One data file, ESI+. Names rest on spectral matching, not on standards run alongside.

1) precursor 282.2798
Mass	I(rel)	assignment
95.0856	567	C7H11+ (loss of C11H25NO)
97.1012	959	C7H13+ (loss of C11H23NO)
111.1170	792	C8H15+ (loss of C10H21NO)
114.0915	738	C6H12NO+ (loss of C12H24)
128.1071	670	C7H14NO+ (loss of C11H22)
135.1171	648	C10H15+ (loss of C8H21NO)
149.1327	554	C11H17+ (loss of C7H19NO)
247.2426	2137	C18H31+ (loss of H2O + NH3)
265.2533	2297	C18H33O+ (loss of NH3)
282.2798	10000	C18H36NO+ precursor
Annotation: Lipid FA 18:1 amide (C18H35NO, [M+H]+), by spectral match. RT = 76 s

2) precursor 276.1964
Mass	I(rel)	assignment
122.8350	278
163.1107	431
171.1204	1982
177.1277	1028	C12H17O+ (loss of C5H9NO)
209.9454	360
217.1571	275
220.1345	1021	C13H18NO2+ (loss of C4H8)
233.1899	1126	C16H25O+ (loss of HNCO)
234.1857	10000	C15H24NO+ (loss of C2H2O)
276.1966	4675	C17H26NO2+ precursor
Annotation: Composition C17H26NO2+; not identified further. RT = 82 s

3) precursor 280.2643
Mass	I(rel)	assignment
100.0369	416
109.0646	415	C7H9O+ (loss of C11H25N)
193.7803	502
227.0760	417
245.2272	2061	C18H29+ (loss of H2O + NH3)
263.2373	3174	C18H31O+ (loss of NH3)
280.2642	10000	C18H34NO+ precursor
Annotation: Composition C18H34NO+; not identified further. RT = 84 s

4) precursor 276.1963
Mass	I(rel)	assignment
163.1114	362
170.0698	227
171.1203	1582
177.1276	1365	C12H17O+ (loss of C5H9NO)
182.0120	214
200.1811	273
220.1337	844	C13H18NO2+ (loss of C4H8)
233.1910	1055	C16H25O+ (loss of HNCO)
234.1859	10000	C15H24NO+ (loss of C2H2O)
276.1964	4270	C17H26NO2+ precursor
Annotation: Composition C17H26NO2+; not identified further. RT = 92 s

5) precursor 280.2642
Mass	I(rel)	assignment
97.1013	493	C7H13+ (loss of C11H21NO)
216.9533	486
245.2274	1390	C18H29+ (loss of H2O + NH3)
263.2379	2944	C18H31O+ (loss of NH3)
280.2642	10000	C18H34NO+ precursor
Annotation: Composition C18H34NO+; not identified further. RT = 96 s

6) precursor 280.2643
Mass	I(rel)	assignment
102.0778	499
104.0272	569
121.1017	599	C9H13+ (loss of C9H21NO)
178.1188	507
204.1467	530
245.2268	2546	C18H29+ (loss of H2O + NH3)
263.2370	3689	C18H31O+ (loss of NH3)
280.2643	10000	C18H34NO+ precursor
Annotation: Composition C18H34NO+; not identified further. RT = 106 s

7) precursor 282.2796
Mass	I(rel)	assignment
97.1012	971	C7H13+ (loss of C11H23NO)
100.0759	520	C5H10NO+ (loss of C13H26)
111.1169	676	C8H15+ (loss of C10H21NO)
114.0915	801	C6H12NO+ (loss of C12H24)
128.1072	628	C7H14NO+ (loss of C11H22)
135.1171	676	C10H15+ (loss of C8H21NO)
149.1330	720	C11H17+ (loss of C7H19NO)
247.2426	2507	C18H31+ (loss of H2O + NH3)
265.2532	2385	C18H33O+ (loss of NH3)
282.2798	10000	C18H36NO+ precursor
Annotation: FA 18:1 amide, C18H35NO, [M+H]+ (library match). RT = 109 s

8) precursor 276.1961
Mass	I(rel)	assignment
91.8580	228
171.1206	1556
177.1273	1422	C12H17O+ (loss of C5H9NO)
220.1351	1002
233.1902	1172	C16H25O+ (loss of HNCO)
234.1857	10000	C15H24NO+ (loss of C2H2O)
245.2051	247
246.2681	243
266.7069	263
276.1962	4199	C17H26NO2+ precursor
Annotation: Composition C17H26NO2+; not identified further. RT = 114 s

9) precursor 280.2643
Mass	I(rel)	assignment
98.9564	445
135.1181	457	C10H15+ (loss of C8H19NO)
174.1356	474
175.0290	447
202.0101	753
214.0058	493
221.2261	771	C16H29+ (loss of C2H5NO)
245.2277	2043	C18H29+ (loss of H2O + NH3)
263.2383	2959	C18H31O+ (loss of NH3)
280.2638	10000	C18H34NO+ precursor
Annotation: Composition C18H34NO+; not identified further. RT = 117 s

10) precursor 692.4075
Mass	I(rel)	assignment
99.0442	2035	C5H7O2+
111.0443	1636	C6H7O2+
131.0705	1046	C6H11O3+
133.0862	10000	C6H13O3+
155.0707	2773	C8H11O3+
173.0814	994	C8H13O4+
177.1126	3171	C8H17O4+
199.0973	954	C10H15O4+
287.1497	799	C14H23O6+
675.3805	1121	C30H59O16+ (loss of NH3)
Annotation: Best ion formula, uncertain: C30H62NO16+. RT = 136 s

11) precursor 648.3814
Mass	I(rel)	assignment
99.0442	2240	C5H7O2+
111.0442	1721	C6H7O2+
131.0705	1005	C6H11O3+
133.0862	10000	C6H13O3+
155.0706	2876	C8H11O3+
173.0813	1278	C8H13O4+
177.1126	3237	C8H17O4+
199.0971	938	C10H15O4+
305.1604	1145	C14H25O7+
631.3547	1779	C28H55O15+ (loss of NH3)
Annotation: Ion C28H58NO15+, likely [M+NH4]+ of C28H54O15; structure open. RT = 144 s

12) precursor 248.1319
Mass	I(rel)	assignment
104.0166	5723	C3H6NOS+ (loss of C8H16O2)
107.0704	3169	C4H11O3+ (loss of C7H11NS)
142.0693	650	C7H12NS+ (loss of C4H10O3)
160.0794	5913	C7H14NOS+ (loss of C4H8O2)
166.0865	235
186.0952	10000	C9H16NOS+ (loss of C2H6O2)
248.1316	753	C11H22NO3S+ precursor
Annotation: Ion C11H22NO3S+, likely [M+H]+ of C11H21NO3S; structure open. RT = 200 s.
Candidates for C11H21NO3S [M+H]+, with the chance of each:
OCCOCCOC(=S)NC1CCCCC1 (in silico) 0.21
something else 0.79

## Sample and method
Organism or sample type: Homo sapiens
MS platform: LTQ Orbitrap Velos
Strain: HEK293T-ACE2
Treatment: SARS-CoV-2 infection (USA-WA1/2020)
Material: cells
Data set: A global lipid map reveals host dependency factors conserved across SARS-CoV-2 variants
